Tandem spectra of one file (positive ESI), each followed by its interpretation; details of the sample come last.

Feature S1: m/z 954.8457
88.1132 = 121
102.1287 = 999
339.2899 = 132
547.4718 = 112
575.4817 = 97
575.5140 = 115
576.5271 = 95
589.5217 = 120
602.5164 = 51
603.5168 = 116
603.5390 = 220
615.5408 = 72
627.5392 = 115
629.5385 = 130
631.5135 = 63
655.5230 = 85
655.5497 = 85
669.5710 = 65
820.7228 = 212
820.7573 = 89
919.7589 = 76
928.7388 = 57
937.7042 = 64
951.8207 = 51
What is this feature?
Ion formula C61H112NO6+; adduct and structure open. Likely class: Glycerolipids. Elutes at 10.1 min.
Assigned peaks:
- 339.2899 C21H39O3+
- 547.4718 C35H63O4+
- 589.5217 C38H69O4+
- 602.5164 C38H68NO4+
- 629.5385 C40H71NO4+•
- 820.7573 C55H98NO3+

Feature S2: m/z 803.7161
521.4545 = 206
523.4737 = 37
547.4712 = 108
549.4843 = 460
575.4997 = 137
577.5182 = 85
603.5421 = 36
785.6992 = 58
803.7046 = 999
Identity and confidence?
Ion formula probably C51H95O6+. Elutes at 10.1 min.
Assigned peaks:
- 521.4545 C33H61O4+
- 523.4737 C33H63O4+
- 547.4712 C35H63O4+
- 549.4843 C35H65O4+
- 575.4997 C37H67O4+
- 577.5182 C37H69O4+
- 785.6992 C51H93O5+
- 803.7046 C51H95O6+ (precursor)

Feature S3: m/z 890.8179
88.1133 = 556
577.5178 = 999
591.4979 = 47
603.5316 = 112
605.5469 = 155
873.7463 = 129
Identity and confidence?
Ion formula C56H108NO6+; adduct and structure open. Elutes at 10.1 min.
Assigned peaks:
- 577.5178 C37H69O4+
- 591.4979 C37H67O5+
- 603.5316 C39H71O4+
- 605.5469 C39H73O4+

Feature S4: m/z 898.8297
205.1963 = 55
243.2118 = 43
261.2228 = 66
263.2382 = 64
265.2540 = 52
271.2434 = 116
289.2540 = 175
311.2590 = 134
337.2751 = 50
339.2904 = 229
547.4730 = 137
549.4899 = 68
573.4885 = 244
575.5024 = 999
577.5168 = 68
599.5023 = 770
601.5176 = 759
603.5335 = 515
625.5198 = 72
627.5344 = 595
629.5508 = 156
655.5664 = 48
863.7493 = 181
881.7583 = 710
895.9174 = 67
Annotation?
Unknown. Elutes at 10.3 min.

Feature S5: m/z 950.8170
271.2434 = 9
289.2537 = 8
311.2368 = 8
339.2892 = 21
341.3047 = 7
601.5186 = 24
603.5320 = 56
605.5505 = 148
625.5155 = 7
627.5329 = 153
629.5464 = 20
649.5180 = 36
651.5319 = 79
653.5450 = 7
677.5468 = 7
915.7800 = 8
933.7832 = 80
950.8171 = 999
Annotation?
Ion formula C61H108NO6+; adduct and structure open. Elutes at 10.5 min.
Assigned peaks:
- 271.2434 C20H31+
- 289.2537 C20H33O+
- 311.2368 C22H31O+
- 339.2892 C21H39O3+
- 341.3047 C21H41O3+
- 601.5186 C39H69O4+
- 603.5320 C39H71O4+
- 605.5505 C39H73O4+
- 625.5155 C41H69O4+
- 627.5329 C41H71O4+
- 629.5464 C41H73O4+
- 649.5180 C43H69O4+
- 651.5319 C43H71O4+
- 677.5468 C45H73O4+
- 915.7800 C61H103O5+
- 950.8171 C61H108NO6+ (precursor)

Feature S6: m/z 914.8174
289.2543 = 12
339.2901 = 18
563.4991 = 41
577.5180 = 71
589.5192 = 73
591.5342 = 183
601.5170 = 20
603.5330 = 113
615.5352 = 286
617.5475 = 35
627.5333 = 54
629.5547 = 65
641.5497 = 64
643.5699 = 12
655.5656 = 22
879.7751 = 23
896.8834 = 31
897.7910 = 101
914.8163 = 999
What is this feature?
Ion formula C58H108NO6+; adduct and structure open. Likely class: Glycerolipids. Elutes at 10.6 min.
Assigned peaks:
- 289.2543 C20H33O+
- 339.2901 C21H39O3+
- 577.5180 C37H69O4+
- 589.5192 C38H69O4+
- 591.5342 C38H71O4+
- 601.5170 C39H69O4+
- 603.5330 C39H71O4+
- 615.5352 C40H71O4+
- 617.5475 C40H73O4+
- 627.5333 C41H71O4+
- 641.5497 C42H73O4+
- 655.5656 C43H75O4+
- 879.7751 C58H103O5+
- 897.7910 C58H105O6+
- 914.8163 C58H108NO6+ (precursor)

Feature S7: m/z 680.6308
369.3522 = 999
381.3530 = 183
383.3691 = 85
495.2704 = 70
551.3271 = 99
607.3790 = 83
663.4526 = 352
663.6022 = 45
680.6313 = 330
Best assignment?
[M+NH4]+ of CE 19:2, C46H78O2 (rule-based lipid annotation). Double-bond position and branching are not determined. Elutes at 10.9 min.
Assigned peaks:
- 369.3522 C27H45+
- 381.3530 C28H45+
- 383.3691 C28H47+
- 680.6313 C46H82NO2+ (precursor)

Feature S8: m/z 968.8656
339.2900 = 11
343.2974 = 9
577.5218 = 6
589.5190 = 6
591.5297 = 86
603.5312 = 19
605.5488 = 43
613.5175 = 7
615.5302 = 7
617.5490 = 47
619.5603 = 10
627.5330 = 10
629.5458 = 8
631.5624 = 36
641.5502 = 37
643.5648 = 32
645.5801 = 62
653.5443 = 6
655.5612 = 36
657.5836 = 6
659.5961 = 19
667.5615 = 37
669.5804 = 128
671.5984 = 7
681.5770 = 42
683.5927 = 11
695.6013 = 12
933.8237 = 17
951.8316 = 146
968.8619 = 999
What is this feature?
[M+NH4]+ of TG 59:5, C62H110O6 (rule-based lipid annotation). Only the total of carbons and double bonds is known. Elutes at 10.9 min.
Assigned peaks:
- 339.2900 C21H39O3+
- 343.2974 C24H39O+
- 589.5190 C38H69O4+
- 603.5312 C39H71O4+
- 605.5488 C39H73O4+
- 613.5175 C40H69O4+
- 617.5490 C40H73O4+
- 627.5330 C41H71O4+
- 631.5624 C41H75O4+
- 641.5502 C42H73O4+
- 643.5648 C42H75O4+
- 645.5801 C42H77O4+
- 657.5836 C43H77O4+
- 659.5961 C43H79O4+
- 667.5615 C44H75O4+
- 669.5804 C44H77O4+
- 671.5984 C44H79O4+
- 681.5770 C45H77O4+
- 683.5927 C45H79O4+
- 695.6013 C46H79O4+
- 933.8237 C62H109O5+
- 951.8316 C62H111O6+
- 968.8619 C62H114NO6+ (precursor)

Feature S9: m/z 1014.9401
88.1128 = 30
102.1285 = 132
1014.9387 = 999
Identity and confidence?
Ion formula C65H124NO6+; adduct and structure open. Elutes at 10.9 min.

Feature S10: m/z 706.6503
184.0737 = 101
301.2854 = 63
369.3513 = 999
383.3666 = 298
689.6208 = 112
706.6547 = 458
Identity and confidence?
CE 21:3, C48H80O2, [M+NH4]+; cholesteryl ester by its class-specific fragments. Double-bond position and branching are not determined. Elutes at 10.9 min.
Assigned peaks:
- 369.3513 C27H45+
- 383.3666 C28H47+
- 689.6208 C48H81O2+
- 706.6547 C48H84NO2+ (precursor)

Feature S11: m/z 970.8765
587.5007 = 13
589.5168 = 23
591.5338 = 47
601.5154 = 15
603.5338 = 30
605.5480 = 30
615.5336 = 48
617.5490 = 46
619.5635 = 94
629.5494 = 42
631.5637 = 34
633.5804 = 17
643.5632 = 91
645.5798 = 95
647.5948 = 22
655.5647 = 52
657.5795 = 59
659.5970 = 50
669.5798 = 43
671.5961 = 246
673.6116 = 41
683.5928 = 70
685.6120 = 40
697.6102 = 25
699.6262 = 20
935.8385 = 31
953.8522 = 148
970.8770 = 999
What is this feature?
Lipid: TG 59:4 (C62H112O6, [M+NH4]+). Sum composition; the individual chains are not resolved. Elutes at 11.0 min.
Assigned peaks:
- 587.5007 C38H67O4+
- 589.5168 C38H69O4+
- 591.5338 C38H71O4+
- 601.5154 C39H69O4+
- 603.5338 C39H71O4+
- 605.5480 C39H73O4+
- 615.5336 C40H71O4+
- 617.5490 C40H73O4+
- 619.5635 C40H75O4+
- 629.5494 C41H73O4+
- 631.5637 C41H75O4+
- 633.5804 C41H77O4+
- 643.5632 C42H75O4+
- 645.5798 C42H77O4+
- 647.5948 C42H79O4+
- 655.5647 C43H75O4+
- 657.5795 C43H77O4+
- 659.5970 C43H79O4+
- 669.5798 C44H77O4+
- 671.5961 C44H79O4+
- 673.6116 C44H81O4+
- 683.5928 C45H79O4+
- 685.6120 C45H81O4+
- 697.6102 C46H81O4+
- 699.6262 C46H83O4+
- 935.8385 C62H111O5+
- 953.8522 C62H113O6+
- 970.8770 C62H116NO6+ (precursor)

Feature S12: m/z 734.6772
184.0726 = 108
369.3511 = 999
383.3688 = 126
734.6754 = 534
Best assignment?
Level 3: CE 23:3 | C50H84O2 | [M+NH4]+. The chain is known only by its carbons and double bonds. Elutes at 11.2 min.
Assigned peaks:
- 369.3511 C27H45+
- 383.3688 C28H47+
- 734.6754 C50H88NO2+ (precursor)

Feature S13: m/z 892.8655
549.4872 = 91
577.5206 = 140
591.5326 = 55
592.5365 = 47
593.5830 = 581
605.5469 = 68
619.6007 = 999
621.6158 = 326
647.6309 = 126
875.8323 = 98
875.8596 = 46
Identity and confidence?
Ion formula probably C57H114NO5+. Elutes at 11.5 min.
Assigned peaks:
- 593.5830 C39H77O3+
- 619.6007 C41H79O3+
- 621.6158 C41H81O3+
- 647.6309 C43H83O3+

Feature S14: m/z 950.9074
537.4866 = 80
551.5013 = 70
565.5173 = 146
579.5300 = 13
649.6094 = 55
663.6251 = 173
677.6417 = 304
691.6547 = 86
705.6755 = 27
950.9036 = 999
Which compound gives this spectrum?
[M+NH4]+ of TG 57:0, C60H116O6 (rule-based lipid annotation). Only the total of carbons and double bonds is known. Elutes at 11.6 min.
Assigned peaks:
- 537.4866 C34H65O4+
- 551.5013 C35H67O4+
- 565.5173 C36H69O4+
- 649.6094 C42H81O4+
- 663.6251 C43H83O4+
- 677.6417 C44H85O4+
- 705.6755 C46H89O4+
- 950.9036 C60H120NO6+ (precursor)

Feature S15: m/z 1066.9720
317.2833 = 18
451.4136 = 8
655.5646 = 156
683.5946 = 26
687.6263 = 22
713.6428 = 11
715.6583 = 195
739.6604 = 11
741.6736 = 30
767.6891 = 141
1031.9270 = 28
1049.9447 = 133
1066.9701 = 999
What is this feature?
Ion C69H128NO6+, likely [M+NH4]+ of C69H124O6; structure open. Elutes at 11.6 min.
Assigned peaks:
- 317.2833 C22H37O+
- 451.4136 C29H55O3+
- 655.5646 C43H75O4+
- 683.5946 C45H79O4+
- 687.6263 C45H83O4+
- 713.6428 C47H85O4+
- 715.6583 C47H87O4+
- 739.6604 C49H87O4+
- 741.6736 C49H89O4+
- 767.6891 C51H91O4+
- 1049.9447 C69H125O6+
- 1066.9701 C69H128NO6+ (precursor)

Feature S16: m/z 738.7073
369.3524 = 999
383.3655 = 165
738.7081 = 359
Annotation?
CE 23:1, C50H88O2, [M+NH4]+; cholesteryl ester by its class-specific fragments. The chain is known only by its carbons and double bonds. Elutes at 11.8 min.
Assigned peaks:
- 369.3524 C27H45+
- 383.3655 C28H47+
- 738.7081 C50H92NO2+ (precursor)

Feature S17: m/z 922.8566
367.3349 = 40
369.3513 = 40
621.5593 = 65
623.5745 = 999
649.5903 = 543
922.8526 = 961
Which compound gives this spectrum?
No confident match or formula. Elutes at 11.9 min.

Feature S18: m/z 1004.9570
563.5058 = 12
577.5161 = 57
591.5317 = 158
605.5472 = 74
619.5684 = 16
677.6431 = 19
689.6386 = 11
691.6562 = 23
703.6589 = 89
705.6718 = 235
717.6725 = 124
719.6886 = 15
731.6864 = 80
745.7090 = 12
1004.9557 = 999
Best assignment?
Lipid: TG 61:1 (C64H122O6, [M+NH4]+). Elutes at 12.0 min.
Assigned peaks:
- 563.5058 C36H67O4+
- 577.5161 C37H69O4+
- 591.5317 C38H71O4+
- 605.5472 C39H73O4+
- 619.5684 C40H75O4+
- 677.6431 C44H85O4+
- 691.6562 C45H87O4+
- 703.6589 C46H87O4+
- 705.6718 C46H89O4+
- 717.6725 C47H89O4+
- 719.6886 C47H91O4+
- 731.6864 C48H91O4+
- 745.7090 C49H93O4+
- 1004.9557 C64H126NO6+ (precursor)

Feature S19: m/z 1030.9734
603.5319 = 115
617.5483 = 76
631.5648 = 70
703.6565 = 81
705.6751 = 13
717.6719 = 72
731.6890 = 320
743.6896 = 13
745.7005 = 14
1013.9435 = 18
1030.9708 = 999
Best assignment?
Ion C66H128NO6+, likely [M+NH4]+ of C66H124O6; structure open. Elutes at 12.0 min.
Assigned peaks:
- 603.5319 C39H71O4+
- 617.5483 C40H73O4+
- 631.5648 C41H75O4+
- 703.6565 C46H87O4+
- 705.6751 C46H89O4+
- 717.6719 C47H89O4+
- 731.6890 C48H91O4+
- 743.6896 C49H91O4+
- 1013.9435 C66H125O6+
- 1030.9708 C66H128NO6+ (precursor)

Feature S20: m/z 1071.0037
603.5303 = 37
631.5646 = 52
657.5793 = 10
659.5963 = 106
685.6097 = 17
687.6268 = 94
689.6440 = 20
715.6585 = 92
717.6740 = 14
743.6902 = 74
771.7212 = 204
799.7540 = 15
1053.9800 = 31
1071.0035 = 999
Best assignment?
Ion formula probably C69H132NO6+. Elutes at 12.2 min.
Assigned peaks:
- 631.5646 C41H75O4+
- 657.5793 C43H77O4+
- 659.5963 C43H79O4+
- 685.6097 C45H81O4+
- 687.6268 C45H83O4+
- 689.6440 C45H85O4+
- 715.6585 C47H87O4+
- 717.6740 C47H89O4+
- 743.6902 C49H91O4+
- 771.7212 C51H95O4+
- 799.7540 C53H99O4+
- 1053.9800 C69H129O6+
- 1071.0035 C69H132NO6+ (precursor)

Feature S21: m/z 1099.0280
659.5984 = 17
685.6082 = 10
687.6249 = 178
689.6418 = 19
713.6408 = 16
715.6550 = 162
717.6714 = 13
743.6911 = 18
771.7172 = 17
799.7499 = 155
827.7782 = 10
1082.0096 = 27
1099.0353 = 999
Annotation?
Ion C71H136NO6+, likely [M+NH4]+ of C71H132O6; structure open. Elutes at 12.5 min.
Assigned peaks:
- 659.5984 C43H79O4+
- 687.6249 C45H83O4+
- 689.6418 C45H85O4+
- 713.6408 C47H85O4+
- 717.6714 C47H89O4+
- 743.6911 C49H91O4+
- 799.7499 C53H99O4+
- 1082.0096 C71H133O6+
- 1099.0353 C71H136NO6+ (precursor)

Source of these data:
Source: Homo sapiens
Medium: delipidated serum DMEM
Material: cultured hepatoma cells
Genotype: empty vector control
Method: positive mode QTOF lipidomics
Time: 24 h
Strain: HuH-7 Lok
Treatment: oleic acid 200 uM
Data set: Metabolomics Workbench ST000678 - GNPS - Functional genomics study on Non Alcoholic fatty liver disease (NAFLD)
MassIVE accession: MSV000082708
